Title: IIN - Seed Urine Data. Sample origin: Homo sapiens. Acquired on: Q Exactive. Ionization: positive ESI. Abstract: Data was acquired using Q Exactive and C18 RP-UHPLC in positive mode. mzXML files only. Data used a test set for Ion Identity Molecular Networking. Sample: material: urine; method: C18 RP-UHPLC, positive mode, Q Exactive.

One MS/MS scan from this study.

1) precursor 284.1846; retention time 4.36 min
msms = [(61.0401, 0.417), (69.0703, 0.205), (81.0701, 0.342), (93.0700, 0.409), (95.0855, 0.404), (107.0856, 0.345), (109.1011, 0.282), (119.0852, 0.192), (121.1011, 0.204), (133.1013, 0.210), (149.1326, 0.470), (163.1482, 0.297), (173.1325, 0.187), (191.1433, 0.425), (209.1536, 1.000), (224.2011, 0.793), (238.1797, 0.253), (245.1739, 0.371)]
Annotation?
Best ion formula, uncertain: C15H26NO4+. This ion alone may not settle the call.
Peaks: 245.1739: C13H25O4+ (loss of C2HN); 238.1797: C14H24NO2+ (loss of CH2O2); 209.1536: C13H21O2+ (loss of C2H5NO2); 191.1433: C13H19O+ (loss of C2H7NO3); 173.1325: C13H17+ (loss of C2H9NO4); 163.1482: C12H19+ (loss of C3H7NO4); 149.1326: C11H17+ (loss of C4H9NO4); 133.1013: C10H13+ (loss of C5H13NO4); 121.1011: C9H13+ (loss of C6H13NO4); 119.0852: C9H11+ (loss of C6H15NO4); 109.1011: C8H13+ (loss of C7H13NO4); 107.0856: C8H11+ (loss of C7H15NO4); 95.0855: C7H11+ (loss of C8H15NO4); 93.0700: C7H9+ (loss of C8H17NO4); 81.0701: C6H9+; 69.0703: C5H9+
